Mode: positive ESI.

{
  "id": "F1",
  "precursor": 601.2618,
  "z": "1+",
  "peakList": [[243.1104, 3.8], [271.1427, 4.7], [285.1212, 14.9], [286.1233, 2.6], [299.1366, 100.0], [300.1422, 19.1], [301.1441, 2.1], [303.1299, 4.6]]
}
Peaks explained: 303.1299 C16H19N2O4+, 299.1366 C17H19N2O3+, 285.1212 C16H17N2O3+, 271.1427 C16H19N2O2+. The ion is C33H37N4O7+. Class: Tetrapyrroles and derivatives. (p = 0.95). Elutes at 5.1 min.

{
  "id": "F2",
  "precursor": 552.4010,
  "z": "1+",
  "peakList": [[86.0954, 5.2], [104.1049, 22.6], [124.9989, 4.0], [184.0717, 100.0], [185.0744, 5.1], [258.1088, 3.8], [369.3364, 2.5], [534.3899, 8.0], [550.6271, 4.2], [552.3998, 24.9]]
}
Fragment formulas: 184.0717 C5H15NO4P+, 104.1049 C5H14NO+. Lipid: LPC 20:0 (C28H58NO7P, [M+H]+). Elutes at 8.0 min.

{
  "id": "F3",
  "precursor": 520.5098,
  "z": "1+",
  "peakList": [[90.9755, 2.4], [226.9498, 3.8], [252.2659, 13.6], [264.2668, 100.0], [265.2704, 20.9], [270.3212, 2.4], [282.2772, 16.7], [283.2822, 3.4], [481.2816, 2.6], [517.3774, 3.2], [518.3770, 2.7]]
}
Fragment formulas: 282.2772 C18H36NO+, 264.2668 C18H34N+, 252.2659 C17H34N+. C34H67NO3, seen as [M+H-H2O]+: Cer 18:1;O2/16:0. Belongs to ceramide. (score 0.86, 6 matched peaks). Elutes at 10.6 min.

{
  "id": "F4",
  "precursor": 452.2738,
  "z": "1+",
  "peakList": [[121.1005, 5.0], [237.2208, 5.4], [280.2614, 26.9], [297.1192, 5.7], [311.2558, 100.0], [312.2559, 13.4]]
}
Fragments: 311.2558 C19H35O3+, 280.2614 C18H34NO+. [M+H]+ of LPE 16:1, C21H42NO7P (rule-based lipid annotation). Elutes at 6.3 min.

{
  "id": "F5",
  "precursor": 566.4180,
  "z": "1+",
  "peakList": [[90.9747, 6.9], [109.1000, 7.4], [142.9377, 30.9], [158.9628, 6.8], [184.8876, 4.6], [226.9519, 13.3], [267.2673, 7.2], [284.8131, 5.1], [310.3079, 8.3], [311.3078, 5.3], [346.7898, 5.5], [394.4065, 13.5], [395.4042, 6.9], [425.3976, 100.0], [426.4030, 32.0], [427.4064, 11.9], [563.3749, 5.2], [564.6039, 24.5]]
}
Fragments: 425.3976 C27H53O3+, 310.3079 C20H40NO+, 109.1000 C8H13+. LPE 24:0, C29H60NO7P, [M+H]+; lysophosphatidylethanolamine by its class-specific fragments. Elutes at 9.3 min.

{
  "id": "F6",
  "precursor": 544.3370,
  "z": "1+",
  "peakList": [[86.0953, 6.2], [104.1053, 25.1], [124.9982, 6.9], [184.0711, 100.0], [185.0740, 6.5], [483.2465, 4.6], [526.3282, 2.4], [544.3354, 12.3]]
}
Fragment formulas: 184.0711 C5H15NO4P+, 104.1053 C5H14NO+. Level 3: LPC 20:4 | C28H50NO7P | [M+H]+. The chain is known only by its carbons and double bonds. Elutes at 6.3 min.

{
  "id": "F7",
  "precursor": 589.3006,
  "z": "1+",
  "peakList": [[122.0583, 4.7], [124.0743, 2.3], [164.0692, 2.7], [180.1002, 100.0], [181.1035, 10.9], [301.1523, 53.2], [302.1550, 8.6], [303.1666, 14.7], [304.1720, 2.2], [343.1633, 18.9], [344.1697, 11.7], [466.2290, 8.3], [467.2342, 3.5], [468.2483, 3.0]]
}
Fragment formulas: 343.1633 C19H23N2O4+, 301.1523 C17H21N2O3+, 180.1002 C10H14NO2+. Ion C33H41N4O6+, likely [M+H]+ of C33H40N4O6; structure open. Class: Tetrapyrroles and derivatives. (p = 0.99). Elutes at 5.2 min.
Ranked candidates for C33H40N4O6 [M+H]+: C=CC1=C(C)C(Cc2[nH]c(Cc3[nH]c(CC4NC(=O)C(C)=C4C=C)c(C)c3CCC(=O)O)c(CCC(=O)O)c2C)NC1=O 0.40; C=CC1=C(C)C(Cc2[nH]c(Cc3[nH]c(CC4NC(=O)C(C=C)=C4C)c(C)c3CCC(=O)O)c(CCC(=O)O)c2C)NC1=O (in silico) 0.03; other 0.57

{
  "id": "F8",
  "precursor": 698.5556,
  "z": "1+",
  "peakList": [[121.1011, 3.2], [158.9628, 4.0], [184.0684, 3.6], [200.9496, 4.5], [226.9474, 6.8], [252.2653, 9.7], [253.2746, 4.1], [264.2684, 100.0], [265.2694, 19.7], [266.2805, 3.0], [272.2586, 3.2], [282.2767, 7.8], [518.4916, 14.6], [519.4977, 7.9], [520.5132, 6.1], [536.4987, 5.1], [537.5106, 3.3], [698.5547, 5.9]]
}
Peaks explained: 536.4987 C34H66NO3+, 518.4916 C34H64NO2+, 282.2767 C18H36NO+, 252.2653 C17H34N+. Head-group and chain ions give hexosylceramide: HexCer 18:1;O2/16:1, C40H75NO8, [M+H]+. Double-bond positions are not determined. Elutes at 9.5 min.

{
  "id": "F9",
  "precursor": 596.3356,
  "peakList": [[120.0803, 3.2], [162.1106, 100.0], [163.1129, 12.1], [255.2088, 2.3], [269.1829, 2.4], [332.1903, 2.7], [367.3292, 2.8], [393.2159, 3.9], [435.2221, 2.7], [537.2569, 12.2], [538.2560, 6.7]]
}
Not annotated. Elutes at 5.8 min.

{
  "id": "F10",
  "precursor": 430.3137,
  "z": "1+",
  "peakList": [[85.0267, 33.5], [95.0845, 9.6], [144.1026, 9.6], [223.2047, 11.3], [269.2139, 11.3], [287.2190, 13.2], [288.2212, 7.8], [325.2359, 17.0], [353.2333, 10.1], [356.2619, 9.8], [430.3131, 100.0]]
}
Fragments: 325.2359 C19H33O4+, 287.2190 C16H31O4+, 223.2047 C15H27O+, 95.0845 C7H11+, 85.0267 C4H5O2+. The ion is C23H44NO6+. (p = 0.99). Elutes at 5.1 min.

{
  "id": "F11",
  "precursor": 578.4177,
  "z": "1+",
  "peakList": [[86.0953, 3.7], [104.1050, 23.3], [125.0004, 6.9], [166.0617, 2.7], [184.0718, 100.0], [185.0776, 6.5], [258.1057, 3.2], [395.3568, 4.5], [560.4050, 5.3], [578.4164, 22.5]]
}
Assigned ions: 560.4050 C30H59NO6P+, 184.0718 C5H15NO4P+, 104.1050 C5H14NO+. Level 3: LPC 22:1 | C30H60NO7P | [M+H]+. Elutes at 8.1 min.

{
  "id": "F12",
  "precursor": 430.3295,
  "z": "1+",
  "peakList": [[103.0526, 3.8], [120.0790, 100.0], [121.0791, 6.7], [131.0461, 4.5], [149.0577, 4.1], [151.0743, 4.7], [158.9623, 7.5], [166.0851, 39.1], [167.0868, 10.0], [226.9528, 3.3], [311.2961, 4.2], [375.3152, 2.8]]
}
Main product ions: 166.0851 C9H12NO2+, 151.0743 C9H11O2+, 149.0577 C9H9O2+. Ion C27H44NO3+, likely [M+H]+ of C27H43NO3; structure open. Class: Carboxylic acids and derivatives. (p = 0.99). Elutes at 8.3 min.

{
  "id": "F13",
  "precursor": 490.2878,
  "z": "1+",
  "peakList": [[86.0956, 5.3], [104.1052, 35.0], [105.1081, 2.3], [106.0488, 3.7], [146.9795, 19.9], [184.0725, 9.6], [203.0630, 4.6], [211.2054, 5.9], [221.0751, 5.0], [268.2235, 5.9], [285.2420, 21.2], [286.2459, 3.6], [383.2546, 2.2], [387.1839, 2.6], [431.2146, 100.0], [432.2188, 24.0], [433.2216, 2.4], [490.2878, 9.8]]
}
Neutral losses: C3H9N (trimethylamine) to 431.2146. Characteristic ions: 104.1052 choline. C22H46NO7P, [M+Na]+: LPC 14:0 or an isomer (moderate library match). Class: lysophosphatidylcholine. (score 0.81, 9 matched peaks). Elutes at 5.9 min.

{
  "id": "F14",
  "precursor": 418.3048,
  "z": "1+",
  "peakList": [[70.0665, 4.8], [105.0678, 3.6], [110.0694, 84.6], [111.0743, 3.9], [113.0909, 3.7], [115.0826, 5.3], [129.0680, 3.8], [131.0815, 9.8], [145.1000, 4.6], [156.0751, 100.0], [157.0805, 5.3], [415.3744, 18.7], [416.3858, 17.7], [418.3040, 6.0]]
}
Ion C24H40N3O3+, likely [M+H]+ of C24H39N3O3; structure open. Class: Carboxylic acids and derivatives. (p = 0.94). Elutes at 5.9 min.

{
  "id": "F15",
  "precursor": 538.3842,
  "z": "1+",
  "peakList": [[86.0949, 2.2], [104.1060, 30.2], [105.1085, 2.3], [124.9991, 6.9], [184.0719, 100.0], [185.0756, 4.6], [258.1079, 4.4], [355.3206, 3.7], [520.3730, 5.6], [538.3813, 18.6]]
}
Fragment formulas: 184.0719 C5H15NO4P+, 124.9991 C2H6O4P+, 104.1060 C5H14NO+. lysophosphatidylcholine; LPC 19:0; C27H56NO7P; [M+H]+. The spectrum gives chain length, not branching or attachment site. Elutes at 7.6 min.

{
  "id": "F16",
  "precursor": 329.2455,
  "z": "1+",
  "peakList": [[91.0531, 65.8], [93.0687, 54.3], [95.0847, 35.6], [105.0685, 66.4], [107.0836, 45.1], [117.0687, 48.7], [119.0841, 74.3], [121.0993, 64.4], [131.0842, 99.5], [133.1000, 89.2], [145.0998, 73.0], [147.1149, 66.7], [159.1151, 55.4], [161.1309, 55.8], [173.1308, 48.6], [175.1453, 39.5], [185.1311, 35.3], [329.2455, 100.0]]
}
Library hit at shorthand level: FA 22:6 | C22H32O2 | [M+H]+. (fatty acid). Elutes at 7.7 min.

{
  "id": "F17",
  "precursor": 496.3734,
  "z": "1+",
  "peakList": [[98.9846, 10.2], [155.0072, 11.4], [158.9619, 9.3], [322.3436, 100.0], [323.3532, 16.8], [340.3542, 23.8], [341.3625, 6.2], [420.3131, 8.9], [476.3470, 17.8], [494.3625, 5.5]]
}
Main product ions: 340.3542 C22H46NO+, 322.3436 C22H44N+. Ion C25H55NO6P+, likely [M+H]+ of C25H54NO6P; structure open. Class: Glycerophospholipids. (p = 0.98). Elutes at 7.9 min.

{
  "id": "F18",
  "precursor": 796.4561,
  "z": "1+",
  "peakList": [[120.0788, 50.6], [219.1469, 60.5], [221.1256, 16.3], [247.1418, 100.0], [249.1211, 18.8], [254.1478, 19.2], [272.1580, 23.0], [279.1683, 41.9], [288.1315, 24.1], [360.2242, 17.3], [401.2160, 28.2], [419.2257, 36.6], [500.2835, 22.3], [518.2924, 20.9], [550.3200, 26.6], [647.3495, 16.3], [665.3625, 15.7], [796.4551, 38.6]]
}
Fragment formulas: 288.1315 C15H18N3O3+, 279.1683 C15H23N2O3+, 247.1418 C14H19N2O2+, 219.1469 C13H19N2O+. Ion C41H62N7O9+, likely [M+H]+ of C41H61N7O9; structure open. (p = 0.96). Elutes at 4.4 min.

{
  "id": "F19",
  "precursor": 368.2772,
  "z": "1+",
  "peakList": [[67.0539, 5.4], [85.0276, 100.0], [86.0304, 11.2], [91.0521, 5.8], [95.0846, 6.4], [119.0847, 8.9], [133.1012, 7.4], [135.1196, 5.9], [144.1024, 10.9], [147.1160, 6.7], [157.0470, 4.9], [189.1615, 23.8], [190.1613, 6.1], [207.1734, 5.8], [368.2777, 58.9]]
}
Fragments: 189.1615 C14H21+, 119.0847 C9H11+, 85.0276 C4H5O2+. The ion is C21H38NO4+. Class: Fatty Acyls. (p = 1.00). Elutes at 5.4 min.

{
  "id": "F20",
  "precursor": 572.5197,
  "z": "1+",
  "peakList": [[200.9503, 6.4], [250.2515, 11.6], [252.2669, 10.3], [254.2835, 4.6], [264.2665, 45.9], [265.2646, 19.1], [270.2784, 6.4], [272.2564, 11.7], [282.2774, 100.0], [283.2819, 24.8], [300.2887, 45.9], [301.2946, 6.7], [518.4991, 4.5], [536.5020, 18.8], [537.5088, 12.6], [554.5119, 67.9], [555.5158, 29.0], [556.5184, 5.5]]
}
Peaks explained: 554.5119 C34H68NO4+, 282.2774 C18H36NO+, 264.2665 C18H34N+. Ion C34H70NO5+, likely [M+H]+ of C34H69NO5; structure open. (p = 0.97). Elutes at 9.8 min.

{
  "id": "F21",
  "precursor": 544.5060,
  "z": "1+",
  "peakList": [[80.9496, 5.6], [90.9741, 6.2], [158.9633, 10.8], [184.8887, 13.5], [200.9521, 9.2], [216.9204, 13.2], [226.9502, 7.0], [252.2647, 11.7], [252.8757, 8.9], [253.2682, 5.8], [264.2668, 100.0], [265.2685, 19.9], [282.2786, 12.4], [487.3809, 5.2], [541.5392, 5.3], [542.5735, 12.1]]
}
Level 3: Cer 18:1;O2/18:2 | C36H67NO3 | [M+H-H2O]+. Elutes at 10.2 min.

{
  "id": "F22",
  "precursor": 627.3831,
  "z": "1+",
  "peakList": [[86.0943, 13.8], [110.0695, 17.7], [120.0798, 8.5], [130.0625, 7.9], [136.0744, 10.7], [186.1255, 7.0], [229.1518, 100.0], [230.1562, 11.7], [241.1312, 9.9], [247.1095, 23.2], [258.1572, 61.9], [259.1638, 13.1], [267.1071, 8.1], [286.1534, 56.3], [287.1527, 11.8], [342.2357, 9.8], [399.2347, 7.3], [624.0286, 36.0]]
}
Main product ions: 286.1534 C16H20N3O2+, 258.1572 C15H20N3O+, 247.1095 C18H15O+, 229.1518 C11H21N2O3+. Ion C33H51N6O6+, likely [M+H]+ of C33H50N6O6; structure open. Class: Polypeptides. (p = 0.96). Elutes at 4.3 min.

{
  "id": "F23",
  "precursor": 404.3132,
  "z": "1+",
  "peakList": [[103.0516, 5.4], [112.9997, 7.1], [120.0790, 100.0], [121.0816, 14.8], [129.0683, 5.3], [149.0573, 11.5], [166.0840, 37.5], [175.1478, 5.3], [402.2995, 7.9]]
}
Fragment formulas: 166.0840 C9H12NO2+, 149.0573 C9H9O2+. [M+H]+ of Phe-C16:0 (C25H41NO3); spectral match. CCCCCCCCCCCCCCCC(=O)NC(Cc1ccccc1)C(=O)O Ambiguous: FA 16:0 amide of phenylalanine fits too. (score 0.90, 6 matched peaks). Elutes at 7.7 min.

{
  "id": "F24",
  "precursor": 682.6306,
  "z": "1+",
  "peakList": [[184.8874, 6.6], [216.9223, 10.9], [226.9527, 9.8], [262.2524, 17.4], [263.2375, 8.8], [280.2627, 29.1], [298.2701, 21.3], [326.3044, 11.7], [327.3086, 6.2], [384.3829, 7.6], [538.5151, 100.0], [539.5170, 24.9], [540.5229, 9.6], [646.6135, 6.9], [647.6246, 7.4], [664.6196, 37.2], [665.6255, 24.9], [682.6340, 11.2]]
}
Main product ions: 664.6196 C42H82NO4+, 538.5151 C34H68NO3+, 298.2701 C18H36NO2+, 280.2627 C18H34NO+. Ion C42H84NO5+, likely [M+H]+ of C42H83NO5; structure open. Class: Sphingolipids. (p = 0.97). Elutes at 9.6 min.

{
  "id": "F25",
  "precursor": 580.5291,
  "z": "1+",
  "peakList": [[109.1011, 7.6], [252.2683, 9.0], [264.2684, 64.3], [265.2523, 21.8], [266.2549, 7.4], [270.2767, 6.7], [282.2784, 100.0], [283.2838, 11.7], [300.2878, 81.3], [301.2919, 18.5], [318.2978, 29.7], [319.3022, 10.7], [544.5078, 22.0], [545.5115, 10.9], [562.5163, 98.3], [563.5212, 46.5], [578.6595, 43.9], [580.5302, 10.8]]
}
Main product ions: 562.5163 C36H68NO3+, 300.2878 C18H38NO2+, 282.2784 C18H36NO+. Ion C36H70NO4+, likely [M+H]+ of C36H69NO4; structure open. (p = 0.98). Elutes at 9.8 min.

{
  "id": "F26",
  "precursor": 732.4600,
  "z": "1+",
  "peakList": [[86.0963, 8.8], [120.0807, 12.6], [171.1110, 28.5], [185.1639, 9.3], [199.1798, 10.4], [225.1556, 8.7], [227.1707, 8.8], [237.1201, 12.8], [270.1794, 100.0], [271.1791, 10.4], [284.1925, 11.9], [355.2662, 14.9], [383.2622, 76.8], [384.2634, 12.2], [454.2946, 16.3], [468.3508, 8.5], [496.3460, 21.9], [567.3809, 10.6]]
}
Ion C37H62N7O8+, likely [M+H]+ of C37H61N7O8; structure open. (p = 0.91). Elutes at 4.4 min.

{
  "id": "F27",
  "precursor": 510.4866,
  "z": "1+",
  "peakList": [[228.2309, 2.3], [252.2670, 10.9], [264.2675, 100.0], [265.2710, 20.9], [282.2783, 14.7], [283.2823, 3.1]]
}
Level 3: Cer 18:1;O2/14:0 | C32H63NO3 | [M+H]+. Elutes at 10.0 min.

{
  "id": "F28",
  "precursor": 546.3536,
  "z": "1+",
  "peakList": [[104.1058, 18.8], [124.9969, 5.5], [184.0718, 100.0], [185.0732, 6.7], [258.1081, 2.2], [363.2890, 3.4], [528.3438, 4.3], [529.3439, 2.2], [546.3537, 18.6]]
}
Main product ions: 184.0718 C5H15NO4P+, 104.1058 C5H14NO+. Level 3: LPC 20:3 | C28H52NO7P | [M+H]+. Elutes at 6.5 min.

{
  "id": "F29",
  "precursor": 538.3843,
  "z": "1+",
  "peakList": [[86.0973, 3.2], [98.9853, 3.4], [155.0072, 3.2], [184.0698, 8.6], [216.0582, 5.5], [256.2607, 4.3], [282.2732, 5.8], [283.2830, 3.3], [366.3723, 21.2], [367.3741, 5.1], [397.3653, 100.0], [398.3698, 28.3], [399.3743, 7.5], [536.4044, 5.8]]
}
Assigned ions: 397.3653 C25H49O3+, 256.2607 C16H34NO+. Formula only (level 4): ion C27H57NO7P+; adduct uncertain. Elutes at 8.4 min.

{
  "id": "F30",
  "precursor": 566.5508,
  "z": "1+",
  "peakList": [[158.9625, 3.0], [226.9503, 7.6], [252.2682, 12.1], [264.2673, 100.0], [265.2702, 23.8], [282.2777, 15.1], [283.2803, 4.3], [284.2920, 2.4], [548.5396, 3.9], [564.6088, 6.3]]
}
Lipid: Cer 18:1;O2/18:0 (C36H71NO3, [M+H]+). Elutes at 11.3 min.

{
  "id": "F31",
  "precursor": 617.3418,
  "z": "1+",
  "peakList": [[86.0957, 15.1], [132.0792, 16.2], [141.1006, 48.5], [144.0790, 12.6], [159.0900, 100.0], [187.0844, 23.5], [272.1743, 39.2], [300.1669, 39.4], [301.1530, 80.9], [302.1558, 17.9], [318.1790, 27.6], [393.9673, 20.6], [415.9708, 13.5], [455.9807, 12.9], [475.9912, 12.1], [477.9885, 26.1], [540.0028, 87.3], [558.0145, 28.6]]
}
Peaks explained: 318.1790 C17H24N3O3+, 301.1530 C17H21N2O3+, 300.1669 C17H22N3O2+, 272.1743 C16H22N3O+, 159.0900 C10H11N2+, 141.1006 C7H13N2O+. Ion C34H45N6O5+, likely [M+H]+ of C34H44N6O5; structure open. Class: Polypeptides. (p = 0.94). Elutes at 4.5 min.

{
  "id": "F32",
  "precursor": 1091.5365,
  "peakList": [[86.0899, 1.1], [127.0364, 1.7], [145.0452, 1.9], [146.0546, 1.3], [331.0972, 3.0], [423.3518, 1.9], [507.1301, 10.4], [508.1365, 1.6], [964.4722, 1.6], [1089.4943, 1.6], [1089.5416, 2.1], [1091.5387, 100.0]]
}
Unassigned. Elutes at 5.6 min.

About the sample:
Species: Mus musculus
Instrument: maXis
Health: unhealthy (Salmonella infected)
Material: feces
Extract: 50% methanol
Method: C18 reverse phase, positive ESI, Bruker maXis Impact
Time: day 15
Treatment: Salmonella infection
Sex: female
Data set: SEED - Mouse Fecal Samples
Accession: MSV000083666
